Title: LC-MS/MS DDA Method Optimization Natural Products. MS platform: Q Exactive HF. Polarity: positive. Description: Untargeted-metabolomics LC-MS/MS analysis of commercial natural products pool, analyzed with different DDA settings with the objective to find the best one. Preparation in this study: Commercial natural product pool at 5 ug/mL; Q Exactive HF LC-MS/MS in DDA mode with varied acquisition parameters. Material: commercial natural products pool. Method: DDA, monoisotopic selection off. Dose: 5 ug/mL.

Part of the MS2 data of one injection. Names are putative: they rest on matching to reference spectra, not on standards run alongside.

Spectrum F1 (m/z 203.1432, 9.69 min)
69.0705 470 C5H9+
81.0705 129 C6H9+
93.0704 91 C7H9+
95.0496 280 C6H7O+
95.0861 133 C7H11+
97.0652 163 C6H9O+
105.0703 240 C8H9+ (C6H10O lost)
107.0860 174 C8H11+ (C6H8O lost)
119.0859 324 C9H11+ (C5H8O lost)
131.0856 136 C10H11+ (C4H8O lost)
133.1013 189 C10H13+ (C4H6O lost)
142.0777 88 C11H10+•
143.0857 251 C11H11+ (C3H8O lost)
145.1013 256 C11H13+ (C3H6O lost)
157.1013 446 C12H13+ (C2H6O lost)
159.1170 369 C12H15+ (C2H4O lost)
161.0963 120 C11H13O+ (C3H6 lost)
170.1091 159 C13H14+•
173.1323 106 C13H17+ (CH2O lost)
175.1485 102 C13H19+ (CO lost)
185.1324 295 C14H17+ (H2O lost)
203.1432 999 C14H19O+ (precursor)
Interpretation: Ion formula C14H19O+; adduct and structure open.

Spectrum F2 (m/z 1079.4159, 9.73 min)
125.0599 31 C7H9O2+
165.0526 49 C7H10NaO3+
183.0625 39 C7H12NaO4+
201.0731 55 C7H14NaO5+
303.3311 89
325.1267 195 C14H22NaO7+
505.2406 149
599.3195 140
601.3327 45
617.3292 91
847.4445 999
Interpretation: Level 2: Fidaxomicin | C52H74Cl2O18 | [M+Na]+ | c1(O)c(Cl)c(O)c(Cl)c(CC)c1C(=O)OC1C(C)OC(OCC2=CC=CCC(O)C(C)=CC(CC)C(OC3OC(C)(C)C(OC(=O)C(C)C)C(O)C3O)C(C)=CC(C)=CCC(C(C)O)OC2=O)C(OC)C1O Isomers are not excluded.

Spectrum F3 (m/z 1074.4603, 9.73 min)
83.0496 72 C5H7O+
97.0651 77 C6H9O+
107.0858 150 C8H11+
109.0648 91 C7H9O+
111.0799 32 C7H11O+
115.0753 32 C6H11O2+
119.0851 33 C9H11+
125.0599 390 C7H9O2+
143.0703 88 C7H11O3+
145.1012 35 C11H13+
147.1167 135 C11H15+
159.1163 45 C12H15+
187.1499 34
199.1481 117 C15H19+
231.1226 58 C11H19O5+
232.9767 999 C9H7Cl2O3+
379.7087 31
393.0503 157 C16H19Cl2O7+
525.1644 36
Interpretation: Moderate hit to Fidaxomicin, CCc1c(Cl)c(O)c(Cl)c(O)c1C(=O)OC1C(C)OC(OCC2=CC=CCC(O)C(C)=CC(CC)C(OC3OC(C)(C)C(OC(=O)C(C)C)C(O)C3O)C(C)=CC(C)=CCC(C(C)O)OC2=O)C(OC)C1O; C52H74Cl2O18 as [M+NH4]+. The formula is firmer than the structure.

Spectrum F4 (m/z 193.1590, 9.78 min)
57.0708 98 C4H9+
59.0499 241 C3H7O+
67.0550 112 C5H7+
69.0705 215 C5H9+
81.0705 344 C6H9+
83.0861 437 C6H11+
85.0656 115 C5H9O+
93.0706 299 C7H9+
95.0498 114 C6H7O+ (C7H14 lost)
95.0861 879 C7H11+ (C6H10O lost)
99.0811 128 C6H11O+ (C7H10 lost)
105.0705 104 C8H9+ (C5H12O lost)
107.0861 606 C8H11+ (C5H10O lost)
109.1016 466 C8H13+ (C5H8O lost)
119.0858 361 C9H11+ (C4H10O lost)
121.1017 93 C9H13+ (C4H8O lost)
123.0808 182 C8H11O+ (C5H10 lost)
133.1014 374 C10H13+ (C3H8O lost)
135.1171 999 C10H15+ (C3H6O lost)
137.0962 396 C9H13O+ (C4H8 lost)
175.1483 469 C13H19+ (H2O lost)
193.1588 607 C13H21O+ (precursor)
Interpretation: Likely formula C13H20O ([M+H]+, ion C13H21O+).
Candidates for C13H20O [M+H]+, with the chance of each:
- 0.09 Ionone, CC(=O)C=CC1C(C)=CCCC1(C)C
- 0.05 1-(3-methyl-6-prop-1-en-2-ylcyclohex-2-en-1-yl)propan-2-one, C=C(C)C1CCC(C)=CC1CC(C)=O
- 0.04 pseudoionone, CC(=O)C=CC=C(C)CCC=C(C)C
- 0.82 something else

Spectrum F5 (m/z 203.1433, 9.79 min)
69.0707 157 C5H9+
81.0705 73 C6H9+
95.0496 77 C6H7O+
95.0861 87 C7H11+
97.0651 59 C6H9O+
105.0702 110 C8H9+ (C6H10O lost)
107.0859 100 C8H11+ (C6H8O lost)
109.0654 67 C7H9O+ (C7H10 lost)
119.0858 187 C9H11+ (C5H8O lost)
133.1014 151 C10H13+ (C4H6O lost)
143.0861 85 C11H11+ (C3H8O lost)
145.1017 126 C11H13+ (C3H6O lost)
147.1168 92 C11H15+ (C3H4O lost)
157.1013 223 C12H13+ (C2H6O lost)
159.1173 108 C12H15+ (C2H4O lost)
161.0964 109 C11H13O+ (C3H6 lost)
170.1091 77 C13H14+•
174.1039 67 C12H14O+•
175.1121 181 C12H15O+ (C2H4 lost)
175.1487 60 C13H19+ (CO lost)
185.1320 148 C14H17+ (H2O lost)
203.1434 999 C14H19O+ (precursor)
Interpretation: Ion formula C14H19O+; adduct and structure open.

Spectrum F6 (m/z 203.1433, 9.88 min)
69.0705 189 C5H9+
81.0706 121 C6H9+
95.0496 128 C6H7O+
95.0860 101 C7H11+
105.0701 151 C8H9+ (C6H10O lost)
107.0855 57 C8H11+ (C6H8O lost)
119.0860 184 C9H11+ (C5H8O lost)
121.1016 53 C9H13+ (C5H6O lost)
131.0850 57 C10H11+ (C4H8O lost)
133.1014 152 C10H13+ (C4H6O lost)
143.0856 147 C11H11+ (C3H8O lost)
145.1018 91 C11H13+ (C3H6O lost)
147.0804 107 C10H11O+ (C4H8 lost)
147.1173 100 C11H15+ (C3H4O lost)
157.1007 147 C12H13+ (C2H6O lost)
159.1168 148 C12H15+ (C2H4O lost)
161.0966 119 C11H13O+ (C3H6 lost)
170.1083 87
171.0559 74
175.1486 95 C13H19+ (CO lost)
185.1328 197 C14H17+ (H2O lost)
203.1431 999 C14H19O+ (precursor)
Interpretation: Ion formula C14H19O+; adduct and structure open.

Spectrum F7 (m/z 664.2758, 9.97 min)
67.0548 130 C5H7+
93.0704 213 C7H9+
95.0497 196 C6H7O+
95.0860 769 C7H11+
105.0702 149 C8H9+
107.0859 462 C8H11+
109.0652 302 C7H9O+
109.1017 156 C8H13+
111.0808 185 C7H11O+
119.0858 119 C9H11+
121.0650 138 C8H9O+
121.1013 121 C9H13+
123.0807 750 C8H11O+
135.0807 213 C9H11O+
137.0962 114 C9H13O+
145.1013 179 C11H13+
151.0755 999 C9H11O2+
161.0963 168 C11H13O+
163.1118 324 C11H15O+
179.1067 235 C11H15O2+
191.1064 121 C12H15O2+
272.0554 387 C14H10NO5+
Interpretation: Ion formula C36H42NO11+; adduct and structure open.

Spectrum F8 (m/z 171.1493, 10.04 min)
55.0549 83 C4H7+
72.0450 847 C3H6NO+ (C6H13N lost)
83.0861 263 C6H11+ (C3H8N2O lost)
89.0714 999 C3H9N2O+ (C6H10 lost)
100.1126 103 C6H14N+ (C3H5NO lost)
156.0934 33
171.1494 908 C9H19N2O+ (precursor)
Interpretation: Likely formula C9H18N2O ([M+H]+, ion C9H19N2O+).
Candidates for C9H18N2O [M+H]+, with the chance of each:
- 0.15 3-Cyclohexyl-1,1-dimethylurea, CN(C)C(=O)NC1CCCCC1
- 0.85 something else

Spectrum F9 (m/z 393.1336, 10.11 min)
139.0754 77 C8H11O2+
151.0756 30 C9H11O2+
167.0705 91 C9H11O3+
179.0706 89 C10H11O3+
189.0912 51 C12H13O2+
191.0704 49 C11H11O3+
192.0783 161 C11H12O3+•
193.0864 30 C11H13O3+
195.0807 171 C14H11O+
198.0681 70
203.0703 104 C12H11O3+
213.0912 999 C14H13O2+
241.0854 64 C15H13O3+
367.1538 31
Interpretation: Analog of Deguelin(-) (COc1cc2c(cc1OC)C1C(=O)c3ccc4c(c3OC1CO2)C=CC(C)(C)O4); mass difference -2.0157, -H2. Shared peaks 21, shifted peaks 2. So [M+H]+ of C23H20O6. Suggests two fewer hydrogens (one more ring or double bond). The link is tentative.

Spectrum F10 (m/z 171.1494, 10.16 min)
55.0549 70 C4H7+
72.0451 803 C3H6NO+ (C6H13N lost)
83.0861 231 C6H11+ (C3H8N2O lost)
89.0715 999 C3H9N2O+ (C6H10 lost)
100.1124 69 C6H14N+ (C3H5NO lost)
171.1494 920 C9H19N2O+ (precursor)
Interpretation: Likely formula C9H18N2O ([M+H]+, ion C9H19N2O+).
Candidates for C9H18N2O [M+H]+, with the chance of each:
- 0.15 3-Cyclohexyl-1,1-dimethylurea, CN(C)C(=O)NC1CCCCC1
- 0.85 something else

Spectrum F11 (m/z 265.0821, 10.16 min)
136.0395 502 C7H6NO2+
146.0238 42
154.0498 46 C7H8NO3+
164.0343 96 C8H6NO3+
191.0817 151 C10H11N2O2+ (C2H2O3 lost)
237.0871 999 C11H13N2O4+ (CO lost)
265.0821 107 C12H13N2O5+ (precursor)
Interpretation: Ion formula C12H13N2O5+; adduct and structure open.

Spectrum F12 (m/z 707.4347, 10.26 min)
75.0427 35
197.0786 30
443.2768 366 C25H40NaO5+
461.2878 74 C25H42NaO6+
475.3035 81 C26H44NaO6+
483.3083 230 C28H44NaO5+
523.3398 43
563.3713 78
581.3809 81
639.3856 34
657.3971 251
675.4080 999 C36H60NaO10+ (CH4O lost)
707.4340 342 C37H64NaO11+ (precursor)
Interpretation: Likely formula C37H64O11 ([M+Na]+, ion C37H64NaO11+).
Candidates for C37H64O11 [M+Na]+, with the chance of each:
- 0.30 CCC1(C2OC(C3OC(CO)(OC)C(C)CC3C)CC2C)CCC(C2(C)CCC3(CC(O)C(C)C(C(C)C(OC)C(C)C(=O)O)O3)O2)O1
- 0.10 CCC1(C2OC(C3OC(O)(CO)C(C)CC3C)CC2C)CCC(C2(C)CCC3(CC(O)C(C)C(C(C)C(OC)C(C)C(=O)OC)O3)O2)O1
- 0.05 CCC1(C2CCC(CC)(C3OC(C4OC(O)(CO)C(C)CC4C)CC3C)O2)CCC2(CC(O)C(C)C(C(C)C(OC)C(C)C(=O)O)O2)O1
- 0.05 CCC1(C2OC(C3OC(O)(CO)C(C)CC3C)CC2C)CCC(C2(C)CCC3(CC(OC)C(C)C(C(C)C(OC)C(C)C(=O)O)O3)O2)O1
- 0.50 something else

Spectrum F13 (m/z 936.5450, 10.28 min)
104.0573 44
152.0684 34 C6H11NNaO2+
205.1202 62 C11H18NaO2+
209.0421 264 C8H10NaO5+
285.1823 87 C17H26NaO2+
311.1981 62 C19H28NaO2+
320.1102 116 C14H19NNaO6+
345.2036 175 C19H30NaO4+
381.2403 140 C23H34NaO3+
409.2348 428 C24H34NaO4+
427.2458 95 C24H36NaO5+
441.2603 111
453.2249 131 C25H34NaO6+
457.2554 45
459.2715 41 C25H40NaO6+
582.3029 67
607.3973 110 C36H56NaO6+
614.3297 92 C32H49NNaO9+
731.4503 33 C43H64NaO8+
763.4771 33
904.5164 37
936.5443 999 C51H79NNaO13+ (precursor)
Interpretation: Ion formula C51H79NNaO13+; adduct and structure open.

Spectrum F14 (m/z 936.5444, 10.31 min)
205.1201 204 C11H18NaO2+
209.0422 884 C8H10NaO5+
210.0452 181
285.1825 233 C17H26NaO2+
311.1987 181 C19H28NaO2+
320.1106 423 C14H19NNaO6+
345.2037 517 C19H30NaO4+
346.2074 318
381.2403 364 C23H34NaO3+
382.2436 313 C17H36NO8+
409.2352 999 C24H34NaO4+
410.2383 959 C18H36NO9+
427.2454 196 C24H36NaO5+
428.2495 188 C18H38NO10+
441.2615 260 C25H38NaO5+
442.2644 254 C19H40NO10+
453.2250 380 C25H34NaO6+
454.2280 344
583.3083 193 C28H48NaO11+
608.4006 371
615.3322 314 C36H48NaO7+
905.5228 235
Interpretation: [M+Na]+ of C51H79NO13: Rapamycin, COC1CC2CCC(C)C(O)(O2)C(=O)C(=O)N2CCCCC2C(=O)OC(C(C)CC2CCC(O)C(OC)C2)CC(=O)C(C)C=C(C)C(O)C(OC)C(=O)C(C)CC(C)C=CC=CC=C1C, or an isomer much like it.
Candidates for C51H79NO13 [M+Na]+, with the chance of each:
- 0.46 Rapamycin, COC1CC2CCC(C)C(O)(O2)C(=O)C(=O)N2CCCCC2C(=O)OC(C(C)CC2CCC(O)C(OC)C2)CC(=O)C(C)C=C(C)C(O)C(OC)C(=O)C(C)CC(C)C=CC=CC=C1C
- 0.14 COC1CC2CCC(C)C(OC)(O2)C(=O)C(=O)N2CCCCC2C(=O)OC(C(C)CC2CCC(O)C(OC)C2)CC(=O)C(C)C=C(C)C(O)C(OC)C(=O)C(C)CCC=CC=CC=C1C
- 0.07 COC1CC2CCC(C)C(O)(O2)C(=O)C(=O)N2CCCCC2C(=O)OC(C(C)CC2CCC(O)C(OC)C2)CC(=O)C(C)C=C(C)C(OC)C(O)C(=O)C(C)CC(C)C=CC=CC=C1C
- 0.07 COC1CC2CCC(C)C(=O)C(O)(O2)C(=O)N2CCCCC2C(=O)OC(C(C)CC2CCC(O)C(OC)C2)CC(=O)C(C)C=C(C)C(O)C(OC)C(=O)C(C)CC(C)C=CC=CC=C1C
- 0.05 COC1CC(O)CCC(C)C(=O)C(=O)C(=O)N2CCCCC2C(=O)OC(C(C)CC2CCC(O)C(OC)C2)CC(=O)C(C)C=C(C)C(O)C(OC)C(=O)C(C)CC(C)C=CC=CC=C1C
- 0.21 something else

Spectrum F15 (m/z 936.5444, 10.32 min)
205.1206 213 C11H18NaO2+
209.0421 815 C8H10NaO5+
210.0457 234
320.1108 308 C14H19NNaO6+
321.1139 208
345.2039 426 C19H30NaO4+
346.2076 422
381.2398 275 C23H34NaO3+
382.2437 341 C17H36NO8+
409.2350 717 C24H34NaO4+
410.2388 999 C18H36NO9+
411.2414 522 C25H33NO4+•
428.2498 207 C18H38NO10+
442.2659 289 C19H40NO10+
453.2249 285 C25H34NaO6+
454.2287 364 C19H36NO11+
455.2327 225
608.4023 221 C30H58NO11+
609.4019 309 C34H57O9+
615.3336 207
616.3351 259 C30H50NO12+
906.5276 268
Interpretation: [M+Na]+ of C51H79NO13: Rapamycin, COC1CC2CCC(C)C(O)(O2)C(=O)C(=O)N2CCCCC2C(=O)OC(C(C)CC2CCC(O)C(OC)C2)CC(=O)C(C)C=C(C)C(O)C(OC)C(=O)C(C)CC(C)C=CC=CC=C1C, or an isomer much like it.
Candidates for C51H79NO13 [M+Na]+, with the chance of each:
- 0.36 Rapamycin, COC1CC2CCC(C)C(O)(O2)C(=O)C(=O)N2CCCCC2C(=O)OC(C(C)CC2CCC(O)C(OC)C2)CC(=O)C(C)C=C(C)C(O)C(OC)C(=O)C(C)CC(C)C=CC=CC=C1C
- 0.07 COC1C(=O)C(C)CC(C)C=CC=CC=C(C)C(CO)CC2CCC(C)C(O)(O2)C(=O)C(=O)N2CCCCC2C(=O)OC(C(C)CC2CCC(O)C(CO)C2)CC(=O)C(C)=CC(C)C1O
- 0.06 COC1CC2CCC(C)C(O)(O2)C(=O)C(=O)N2CCCCC2C(=O)OC(C(C)CC2CCC(O)C(OC)C2)CC(=O)C(C)C=C(C)C(OC)C(O)C(=O)C(C)CC(C)C=CC=CC=C1C
- 0.05 COC1CC2CCC(C)C(=O)C(O)(O2)C(=O)N2CCCCC2C(=O)OC(C(C)CC2CCC(O)C(OC)C2)CC(=O)C(C)C=C(C)C(O)C(OC)C(=O)C(C)CC(C)C=CC=CC=C1C
- 0.05 COC1CC2CCC(C)C(O)(O2)C(=O)C(=O)N2CCCCC2C(=O)OC(C(C)CC2CCC(O)C(CO)C2)CC(=O)C(C)=CC(C)C(O)C(OC)C(=O)C(C)CC(C)C=CC=CC=C1C
- 0.41 something else

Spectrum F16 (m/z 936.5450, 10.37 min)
104.0566 37
152.0683 32 C6H11NNaO2+
205.1200 51 C11H18NaO2+
209.0422 205 C8H10NaO5+
285.1825 73 C17H26NaO2+
311.1983 41 C19H28NaO2+
320.1104 98 C14H19NNaO6+
345.2037 160 C19H30NaO4+
381.2401 123 C23H34NaO3+
409.2350 346 C24H34NaO4+
427.2455 78 C24H36NaO5+
441.2614 96 C25H38NaO5+
453.2248 127 C25H34NaO6+
457.2566 62 C25H38NaO6+
474.2826 33 C25H41NNaO6+
582.3039 64 C31H45NNaO8+
607.3973 92 C36H56NaO6+
614.3307 88 C32H49NNaO9+
731.4489 32 C43H64NaO8+
763.4761 31 C44H68NaO9+
904.5189 38 C50H75NNaO12+ (CH4O lost)
936.5447 999 C51H79NNaO13+ (precursor)
Interpretation: Ion formula C51H79NNaO13+; adduct and structure open. Class: Peptidomimetics.

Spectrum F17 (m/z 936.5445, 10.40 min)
205.1200 230 C11H18NaO2+
209.0421 902 C8H10NaO5+
285.1823 250 C17H26NaO2+
320.1103 391 C14H19NNaO6+
345.2035 647 C19H30NaO4+
346.2070 354
381.2400 361 C23H34NaO3+
382.2438 298 C17H36NO8+
409.2350 999 C24H34NaO4+
410.2383 830 C18H36NO9+
427.2454 213 C24H36NaO5+
428.2490 205 C18H38NO10+
441.2614 295 C25H38NaO5+
442.2649 279 C19H40NO10+
453.2245 296 C25H34NaO6+
454.2278 321
457.2563 255 C25H38NaO6+
458.2595 242 C19H40NO11+
608.4005 336
615.3336 276
905.5220 201
909.5533 227
Interpretation: [M+Na]+ of C51H79NO13: Rapamycin, COC1CC2CCC(C)C(O)(O2)C(=O)C(=O)N2CCCCC2C(=O)OC(C(C)CC2CCC(O)C(OC)C2)CC(=O)C(C)C=C(C)C(O)C(OC)C(=O)C(C)CC(C)C=CC=CC=C1C, or an isomer much like it.
Candidates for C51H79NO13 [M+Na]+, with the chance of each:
- 0.46 Rapamycin, COC1CC2CCC(C)C(O)(O2)C(=O)C(=O)N2CCCCC2C(=O)OC(C(C)CC2CCC(O)C(OC)C2)CC(=O)C(C)C=C(C)C(O)C(OC)C(=O)C(C)CC(C)C=CC=CC=C1C
- 0.14 COC1CC2CCC(C)C(OC)(O2)C(=O)C(=O)N2CCCCC2C(=O)OC(C(C)CC2CCC(O)C(OC)C2)CC(=O)C(C)C=C(C)C(O)C(OC)C(=O)C(C)CCC=CC=CC=C1C
- 0.07 COC1CC2CCC(C)C(O)(O2)C(=O)C(=O)N2CCCCC2C(=O)OC(C(C)CC2CCC(O)C(OC)C2)CC(=O)C(C)C=C(C)C(OC)C(O)C(=O)C(C)CC(C)C=CC=CC=C1C
- 0.07 COC1CC2CCC(C)C(=O)C(O)(O2)C(=O)N2CCCCC2C(=O)OC(C(C)CC2CCC(O)C(OC)C2)CC(=O)C(C)C=C(C)C(O)C(OC)C(=O)C(C)CC(C)C=CC=CC=C1C
- 0.05 COC1CC(O)CCC(C)C(=O)C(=O)C(=O)N2CCCCC2C(=O)OC(C(C)CC2CCC(O)C(OC)C2)CC(=O)C(C)C=C(C)C(O)C(OC)C(=O)C(C)CC(C)C=CC=CC=C1C
- 0.21 something else

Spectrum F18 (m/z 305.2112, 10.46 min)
67.0549 231 C5H7+
69.0341 329 C4H5O+
73.0655 164
79.0548 162 C6H7+
80.0500 134
81.0704 299 C6H9+
85.0653 137 C5H9O+
93.0703 311 C7H9+
95.0497 375 C6H7O+
95.0858 175 C7H11+
105.0701 151 C8H9+
107.0860 274 C8H11+
109.0652 149 C7H9O+
109.1015 999 C8H13+
119.0858 200 C9H11+
121.1015 300 C9H13+
123.1171 522 C9H15+
133.1012 137 C10H13+
135.0806 220 C9H11O+
151.1118 202 C10H15O+
217.0383 118
305.2117 162 C19H29O3+ (precursor)
Interpretation: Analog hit: 5-(1,2,4a,5-tetramethyl-7-oxo-3,4,8,8a-tetrahydro-2H-naphthalen-1-yl)-3-methylpentanoic acid | CC1=CC(=O)CC2C1(C)CCC(C)C2(C)CCC(C)CC(=O)O | [M+H]+ | delta -16.0313 | -CH4. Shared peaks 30, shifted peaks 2. So [M+H]+ of C19H28O3. The scaffold is a hypothesis.

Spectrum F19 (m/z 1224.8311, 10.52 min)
136.0868 41 C7H10N3+
377.2527 35
490.3383 29
518.3698 23
561.3732 34
575.3890 49
589.4052 16
646.4264 51
705.4634 27
731.4753 14
773.5251 19
787.5422 26
815.5719 16
832.5626 38
858.5730 27
886.6086 18
1084.7468 138 C54H99N11NaO10+
1112.7422 274 C55H99N11NaO11+
1178.8254 22 C61H109N11NaO10+ (CH2O2 lost)
1196.8347 55 C61H111N11NaO11+ (CO lost)
1206.8202 71 C62H109N11NaO11+ (H2O lost)
1224.8304 999 C62H111N11NaO12+ (precursor)
Interpretation: Likely formula C62H111N11O12 ([M+Na]+, ion C62H111N11NaO12+).

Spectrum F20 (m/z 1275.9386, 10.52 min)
100.0397 319 C4H6NO2+
100.1125 994 C6H14N+
114.0917 339 C6H12NO+
128.1072 447 C7H14NO+
142.0864 382 C7H12NO2+
156.1020 534 C8H14NO2+
156.1384 743 C9H18NO+
166.1227 390 C10H16NO+
171.1493 466 C9H19N2O+
194.1178 308 C11H16NO2+
199.1442 973 C10H19N2O2+
210.1489 377 C12H20NO2+
212.1283 251 C11H18NO3+
224.1645 999 C13H22NO2+
241.1912 233 C13H25N2O2+
270.1814 210 C13H24N3O3+
298.2125 464 C15H28N3O3+
322.2123 189 C17H28N3O3+
323.2329 351 C18H31N2O3+
397.2810 236
425.3123 539
675.4804 232
Interpretation: Ion formula C66H123N12O12+; adduct and structure open.
